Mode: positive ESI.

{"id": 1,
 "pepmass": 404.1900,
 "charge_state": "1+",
 "peakList": [[115.0855,144,"C5H11N2O+"],[116.9768,57],[117.9592,64],[118.0823,64],[130.0656,173],[131.0794,67],[132.0798,387,"C9H10N+"],[142.0625,98],[142.0957,61],[144.0805,380,"C10H10N+"],[159.0410,58],[159.0911,999,"C10H11N2+"],[159.1225,75,"C6H15N4O+"],[160.0921,125],[167.8199,73],[168.0878,64,"C6H10N5O+"],[170.0603,173,"C11H8NO+"],[177.0330,63],[187.0871,224],[191.0024,65],[195.0717,65,"C4H11N4O5+"],[205.0975,67,"C11H13N2O2+"],[218.1901,56,"C15H24N+"],[223.0379,56],[230.1253,131],[245.0907,742,"C13H13N2O3+"],[258.1367,71],[262.1172,103,"C13H16N3O3+"],[263.1189,61],[270.1067,77,"C11H16N3O5+"],[293.0606,60],[324.0641,74],[341.1519,67],[351.0066,79],[363.6538,61],[382.0919,65]]}
ID: C19H26N5O5+; most likely C19H25N5O5 as [M+H]+. No structure assigned. Class: Polypeptides. RT 2.1 min.
Ranked candidates for C19H25N5O5 [M+H]+: CC(N)C(=O)NC(C)C(=O)NC(Cc1c[nH]c2ccccc12)C(=O)NCC(=O)O (in silico), p=0.22; other, p=0.78

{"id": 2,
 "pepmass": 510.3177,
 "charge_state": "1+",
 "peakList": [[98.1008,60],[98.9833,265,"H4O4P+"],[100.0370,52],[104.1072,86,"C5H14NO+"],[107.0910,39],[109.1031,79],[111.1186,38],[135.1116,40],[155.0093,553,"C3H8O5P+"],[167.1410,40],[173.0167,97],[181.1029,36],[184.0728,77,"C5H15NO4P+"],[186.0143,66],[278.2812,85],[283.1687,44],[292.2989,438,"C20H38N+"],[293.2760,92],[293.3029,146],[294.3145,117,"C20H40N+"],[310.3094,55,"C20H40NO+"],[320.2896,44],[336.3217,147],[337.3285,58],[338.3041,999,"C21H40NO2+"],[339.3055,240],[340.3120,50],[356.3139,73,"C21H42NO3+"],[357.3250,49],[367.3209,665,"C23H43O3+"],[368.3267,165],[381.8088,41],[478.3315,66],[504.3419,41],[507.3288,351],[508.3279,259]]}
ID: C24H49NO8P+; most likely C24H48NO8P as [M+H]+. No structure assigned. Class: Glycerophospholipids. RT 6.9 min.

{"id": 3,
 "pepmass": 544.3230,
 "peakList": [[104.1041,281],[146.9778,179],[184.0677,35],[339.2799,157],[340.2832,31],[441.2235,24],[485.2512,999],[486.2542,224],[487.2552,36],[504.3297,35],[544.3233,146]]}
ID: No confident match or formula. RT 6.2 min.

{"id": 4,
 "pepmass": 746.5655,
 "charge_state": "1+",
 "peakList": [[95.0860,53,"C7H11+"],[133.0692,57],[133.9811,51],[149.1341,145],[155.0135,80],[166.1480,54],[184.0722,328,"C5H15NO4P+"],[185.0755,60],[191.9612,67],[193.2025,64],[265.2555,197],[266.2546,64],[273.2294,61],[293.2755,54],[294.9630,52],[308.2942,71,"C20H38NO+"],[333.8926,62],[338.3459,55],[339.2886,107,"C21H39O3+"],[378.8511,64],[387.7551,66],[396.0067,56],[407.6695,53],[421.8703,54],[459.0789,55],[531.2811,56],[584.7436,52],[603.5356,119,"C39H71O4+"],[604.2568,55],[604.5366,85],[605.2821,53],[605.5482,999,"C39H73O4+"],[606.5507,510],[607.5527,109],[608.5475,58],[726.2671,54]]}
ID: Composition C41H81NO8P+; not identified further. Class: Glycerophospholipids. RT 8.0 min.

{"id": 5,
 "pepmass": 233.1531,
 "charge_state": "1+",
 "peakList": [[93.0715,57],[103.0623,60],[105.0690,123,"C8H9+"],[106.0705,48],[107.0905,58],[113.9576,51],[117.0679,79],[119.0499,55],[119.0824,86],[121.1006,91,"C9H13+"],[128.0678,54],[129.0685,48,"C10H9+"],[133.0650,54,"C9H9O+"],[135.0784,55],[147.0804,154,"C10H11O+ loss of C5H10O"],[149.0960,423,"C10H13O+ loss of C5H8O"],[151.1081,52],[155.0925,58],[159.0841,54],[161.1310,90,"C12H17+ loss of C3H4O2"],[163.1112,209,"C11H15O+ loss of C4H6O"],[164.1171,56],[170.0470,81],[174.1011,82],[175.0760,96],[175.1122,106],[176.0822,87,"C11H12O2+•"],[177.1293,50],[185.9254,54],[190.1362,73],[201.0910,117],[202.1002,50],[217.1214,522,"C14H17O2+ loss of CH4"],[218.1225,54],[228.8824,48],[233.1529,999,"C15H21O2+ precursor"]]}
ID: Composition C15H21O2+; not identified further. RT 5.1 min.

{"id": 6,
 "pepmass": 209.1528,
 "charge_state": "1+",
 "peakList": [[46.9172,65],[93.0696,84,"C7H9+"],[107.0452,64],[109.0611,68],[109.1013,76,"C8H13+"],[124.0839,133],[126.9657,65],[128.9895,62],[135.0923,59],[136.0273,71],[137.0607,65],[144.9008,71],[148.0523,63],[149.0636,118],[150.0699,61],[152.0847,77],[152.9758,57],[154.9029,74],[161.0982,90],[163.1458,64],[164.0808,207],[166.0940,61],[173.0750,70],[177.0886,67],[179.1064,999,"C11H15O2+ loss of C2H6"],[179.1299,103],[180.1091,195],[180.8674,62],[181.1161,70],[185.0456,68],[189.1676,60],[193.1209,255,"C12H17O2+ loss of CH4"],[194.1302,911,"C12H18O2+•"],[195.1322,218],[198.9948,67],[209.1523,838,"C13H21O2+ precursor"]]}
ID: Composition C13H21O2+; not identified further. RT 4.3 min.

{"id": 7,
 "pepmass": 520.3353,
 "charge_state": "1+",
 "peakList": [[104.1060,175,"C5H14NO+"],[124.9985,56,"C2H6O4P+"],[166.0609,21],[184.0722,999,"C5H15NO4P+"],[185.0744,57],[258.1071,23],[337.2703,25],[502.3235,38],[520.3351,146,"C26H51NO7P+ precursor"]]}
ID: Composition C26H51NO7P+; not identified further. RT 5.6 min.

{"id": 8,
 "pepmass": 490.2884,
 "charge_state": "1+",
 "peakList": [[98.0357,55],[104.1072,527,"C5H14NO+"],[105.1096,76],[110.1273,64],[114.0903,54,"C6H12NO+"],[123.1183,54],[124.9992,140],[133.0648,95,"C9H9O+"],[136.0667,52],[146.9827,223,"C4H4O4P+"],[155.0380,64],[184.0726,999],[184.0986,52],[184.9914,58],[198.9246,56],[205.9410,58],[211.1366,70],[221.1193,60],[235.0959,77,"C13H15O4+"],[253.0760,55],[258.1102,64],[273.7977,60],[285.2404,214,"C17H33O3+"],[286.2469,132],[295.1876,89,"C15H28NaO4+"],[308.9403,55],[317.1346,55],[352.0107,58],[382.0725,58],[410.4469,66],[415.9866,54],[419.1305,54],[431.2148,672,"C19H37NaO7P+ loss of C3H9N"],[432.2142,267],[474.2926,64],[490.2918,66,"C22H46NNaO7P+ precursor"]]}
ID: Composition C22H46NNaO7P+; not identified further. Class: Glycerophospholipids. RT 5.0 min.

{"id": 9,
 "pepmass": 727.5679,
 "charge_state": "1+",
 "peakList": [[98.9828,25],[112.0591,27],[124.9974,32],[135.1161,32],[139.0556,22],[146.9804,185],[184.0726,999],[185.0744,110],[186.0827,24],[210.1097,25],[337.2741,24],[339.2954,33],[341.8648,26],[384.4466,26],[459.1892,24],[470.2791,22],[471.7804,20],[522.5228,106,"C34H68NO2+"],[523.5238,34],[542.4852,89],[543.4882,76],[544.5035,380],[545.5096,143],[546.5059,49],[603.5419,23],[664.0821,29],[666.4751,95],[667.4856,64],[668.2737,24],[668.4977,383,"C36H72NNaO6P+ loss of C3H9N"],[669.4974,197],[670.5012,26],[671.4926,39],[672.7157,21],[725.5559,33],[727.5673,159,"C39H81N2NaO6P+ precursor"]]}
ID: Composition C39H81N2NaO6P+; not identified further. RT 11.1 min.

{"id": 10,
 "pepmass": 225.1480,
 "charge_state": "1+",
 "peakList": [[91.0518,47],[96.9409,46],[96.9601,44],[97.9644,65],[100.9319,67],[105.0697,113,"C8H9+"],[109.1013,61,"C8H13+"],[114.0928,47],[117.9327,96],[118.9417,63],[119.0851,63,"C9H11+"],[120.0867,72],[121.0987,207],[122.1067,91],[135.0796,54,"C9H11O+ loss of C4H10O2"],[136.0528,47],[136.1210,47],[143.9595,86],[148.8467,55],[149.0995,89],[150.0982,44],[151.0739,89,"C9H11O2+ loss of C4H10O"],[164.1222,61],[165.0504,44],[167.9179,49],[168.9136,85],[177.0903,74,"C11H13O2+ loss of C2H8O"],[181.9491,51],[191.1035,70],[192.1097,50],[195.8416,52],[207.1363,999,"C13H19O2+ loss of H2O"],[208.1425,321],[209.1455,48],[210.9201,50],[225.1475,122,"C13H21O3+ precursor"]]}
ID: Composition C13H21O3+; not identified further. RT 5.4 min.

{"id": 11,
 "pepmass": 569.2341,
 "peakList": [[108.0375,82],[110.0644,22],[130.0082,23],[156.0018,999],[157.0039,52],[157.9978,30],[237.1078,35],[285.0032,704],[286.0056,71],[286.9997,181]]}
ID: Not annotated. RT 2.7 min.

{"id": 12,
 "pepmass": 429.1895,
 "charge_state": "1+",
 "peakList": [[60.9981,24],[104.0575,44],[105.0692,146,"C8H9+"],[106.0697,25],[106.0972,26],[114.0952,26],[116.9833,25],[122.0749,24],[123.0387,25],[123.0794,26],[124.9911,26],[132.8743,28],[133.0643,999,"C9H9O+"],[134.0670,198],[151.0752,26],[181.0278,24],[182.0563,35],[183.0177,24],[213.0530,40,"C13H9O3+"],[227.0666,23],[229.0208,27],[231.9591,29],[233.0361,24],[234.9913,28],[239.1215,23],[249.1450,26],[263.0996,31],[283.0982,25],[286.0989,27],[305.1473,30],[313.1190,28],[313.1859,24],[313.2175,24],[315.9393,31],[386.3351,24],[396.9878,24]]}
ID: Composition C24H29O7+; not identified further. RT 3.8 min.

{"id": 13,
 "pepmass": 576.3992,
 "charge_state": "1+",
 "peakList": [[93.0581,137],[95.0843,119,"C7H11+"],[104.1059,217,"C5H14NO+"],[105.1045,101],[120.0933,121],[124.9988,205,"C2H6O4P+"],[145.0972,109],[173.0229,109],[184.0726,999,"C5H15NO4P+"],[184.0990,213],[185.0809,125,"C9H13O4+"],[189.1650,101],[222.1100,107],[239.1263,133,"C13H19O4+"],[250.9747,137],[258.1085,101,"C8H21NO6P+"],[269.9337,121],[279.9091,144],[283.9286,105],[301.1538,119,"C15H26O4P+"],[305.2484,111],[306.8689,115],[315.9114,119],[321.2332,240],[328.0200,115],[333.2137,101],[351.7523,103],[360.1716,103],[393.3348,127,"C25H45O3+"],[406.3384,119],[433.2595,117],[470.1415,115],[470.2493,131],[509.7184,103],[558.3847,129],[576.3989,408,"C30H59NO7P+ precursor"]]}
ID: Fragments are those of a lysophosphatidylcholine. Mass fits LPC 22:2, C30H58NO7P, as [M+H]+. Double-bond position and branching are not determined. RT 7.3 min.

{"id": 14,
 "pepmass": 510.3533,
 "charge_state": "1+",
 "peakList": [[55.9155,49],[96.0873,39],[98.9815,67],[109.1035,59],[119.0868,41],[125.1336,44],[135.1109,36],[151.1474,47,"C11H19+"],[155.0101,113,"C3H8O5P+"],[159.1465,49],[173.0191,70],[180.0585,36],[184.0743,68,"C12H10NO+"],[184.9327,40],[186.0801,44],[195.2330,41],[196.9951,43],[199.0426,37],[211.0964,39],[216.0613,38],[222.0241,37],[259.9686,42],[294.0964,40],[300.0337,40],[313.3059,59],[317.9745,43],[328.9530,38],[338.3009,44],[338.3415,221,"C22H44NO+"],[339.3418,154],[369.3350,999,"C23H45O3+"],[370.3377,308],[381.7273,45],[449.1753,56],[450.3110,72],[508.3212,62]]}
ID: Composition C25H53NO7P+; not identified further. Class: Glycerophospholipids. RT 7.6 min.

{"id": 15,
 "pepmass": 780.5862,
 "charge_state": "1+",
 "peakList": [[93.0678,54],[105.0709,58],[107.0515,59],[121.1018,63],[123.1182,54],[124.9976,78],[146.9841,201,"C4H4O4P+"],[171.1246,55],[176.1470,49],[176.1721,59],[184.0728,999,"C5H15NO4P+"],[185.0782,51],[189.1568,51],[197.1290,49,"C8H22O3P+"],[203.1707,59],[228.2185,56],[238.2480,55],[264.2705,80],[294.3142,76,"C20H40N+"],[297.2615,58],[307.2944,69],[312.7572,50],[384.1974,61],[389.3047,680,"C25H41O3+"],[390.3062,101],[391.3067,68],[392.2921,74],[393.2977,114,"C24H41O4+"],[413.2592,54],[466.4035,52,"C32H52NO+"],[520.4968,99],[578.5211,59],[597.4885,63],[597.5289,58],[639.5677,71,"C43H75O3+"],[723.4904,130]]}
ID: Composition C45H83NO7P+; not identified further. Class: Glycerophospholipids. RT 11.2 min.

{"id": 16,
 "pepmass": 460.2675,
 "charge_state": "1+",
 "peakList": [[75.9526,52],[84.0905,61],[102.0457,56],[107.0840,171],[108.0886,48],[111.0429,58,"C6H7O2+"],[119.0852,999,"C9H11+"],[120.0899,165],[128.9737,46],[129.0730,50],[133.0658,92],[134.0661,58],[135.0810,371],[136.0815,68],[143.9786,47],[147.0640,86,"C6H11O4+"],[192.8101,67],[197.0794,48,"C10H13O4+"],[207.0437,57],[223.1063,52],[231.0800,55,"C17H11O+"],[241.9809,53],[247.0535,50],[251.1290,46],[256.1209,50],[258.0428,53],[281.1364,124,"C15H21O5+"],[293.2241,59,"C22H29+"],[299.1629,50,"C19H23O3+"],[306.1795,47],[339.9305,49],[342.8761,49],[383.1380,63],[389.0905,51],[413.8084,55],[423.1499,65]]}
ID: Composition C26H38NO6+; not identified further. RT 4.9 min.

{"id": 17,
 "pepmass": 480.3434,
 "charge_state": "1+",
 "peakList": [[107.0882,63],[109.0662,63],[119.0847,132,"C9H11+"],[136.1248,65],[137.1286,82],[155.0105,231,"C3H8O5P+"],[167.0434,63],[169.0259,105,"C4H10O5P+"],[181.0206,61],[196.9337,64],[198.0515,64,"C5H13NO5P+"],[220.8912,61],[235.9066,66],[280.3061,66],[289.8440,73],[291.8781,69],[301.0158,61],[308.3291,999,"C21H42N+"],[309.3340,334],[310.3310,74],[314.9215,75],[326.3421,391,"C21H44NO+"],[327.3460,146],[337.1623,67],[339.2935,70],[341.3031,268,"C21H41O3+"],[343.2153,68],[358.8073,66],[365.2178,62],[396.7824,65],[406.3056,112,"C21H45NO4P+ loss of C3H6O2"],[414.9703,66],[462.3375,117],[477.3214,308],[478.3231,98],[480.3392,160,"C24H51NO6P+ precursor"]]}
ID: Composition C24H51NO6P+; not identified further. RT 7.3 min.

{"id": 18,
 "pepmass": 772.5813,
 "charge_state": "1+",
 "peakList": [[92.0600,28],[104.1113,29],[109.0968,37],[110.1025,48],[120.9689,61,"C2H2O4P+"],[125.0936,30],[139.1143,37],[150.1642,37],[151.1441,28],[164.0063,59],[168.9991,29],[183.9014,28],[184.0736,999,"C5H15NO4P+"],[185.0743,93],[191.1771,36],[267.2725,30],[293.2870,30],[339.2899,44],[343.3111,31],[361.6596,33],[369.0533,33],[372.1759,37],[378.6578,43],[459.2622,29],[502.4922,42],[523.3209,32],[605.5278,31],[629.5460,37],[630.5436,32],[631.5601,290,"C41H75O4+"],[632.5682,141,"C37H79NO4P+"],[633.5734,105],[666.4912,37],[726.5175,31],[769.5618,49],[770.5438,33]]}
ID: Composition C43H83NO8P+; not identified further. Class: Glycerophospholipids. RT 10.9 min.

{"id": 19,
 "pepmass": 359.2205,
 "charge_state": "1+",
 "peakList": [[97.9690,137],[106.0871,90],[137.1310,103,"C10H17+"],[139.1800,92],[145.9989,105],[168.0185,111],[171.0337,109],[177.0174,94,"C9H5O4+"],[201.0893,353,"C13H13O2+"],[204.1084,100],[215.1475,96],[222.0923,115],[224.0845,103],[225.0347,90],[235.8853,120],[242.1328,100],[243.1422,137],[255.1740,419,"C18H23O+"],[255.2123,107],[256.1750,92],[257.1509,96],[258.1615,103,"C17H22O2+•"],[263.1806,90],[272.2151,111],[283.1676,181,"C19H23O2+ loss of C3H8O2"],[285.1861,109],[286.1436,98],[298.1894,349],[299.1959,450],[301.2008,98],[322.9957,148],[325.9174,113],[326.1869,227,"C21H26O3+•"],[341.2101,999,"C22H29O3+ loss of H2O"],[357.1488,94],[357.2766,96]]}
ID: Composition C22H31O4+; not identified further. RT 8.8 min.
Ranked candidates for C22H30O4 [M+H]+: Canrenoic acid, CC12CCC(=O)C=C1C=CC1C2CCC2(C)C1CCC2(O)CCC(=O)O, p=0.11; Cannabidiolic acid, C=C(C)C1CCC(C)=CC1c1c(O)cc(CCCCC)c(C(=O)O)c1O, p=0.06; CCCCCc1cc2c(c(O)c1C(=O)O)C1CC(C)=CCC1C(C)(C)O2, p=0.04; other, p=0.79

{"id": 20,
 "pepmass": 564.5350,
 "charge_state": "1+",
 "peakList": [[135.1159,27],[250.2519,130,"C17H32N+"],[251.2570,45],[252.2659,21],[262.2530,999,"C18H32N+"],[263.2563,194],[264.2682,175,"C18H34N+"],[265.2708,35],[280.2624,134,"C18H34NO+"],[281.2638,30],[282.2777,29],[283.2865,25],[284.2966,25],[528.5119,26],[546.5210,43,"C36H68NO2+ loss of H2O"]]}
ID: C36H70NO3+; most likely C36H69NO3 as [M+H]+. No structure assigned. Class: Sphingolipids. RT 12.9 min.

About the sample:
Species: Homo sapiens
Mass spectrometer: maXis
Sample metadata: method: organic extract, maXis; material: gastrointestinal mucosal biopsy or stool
Dataset: Human dataset
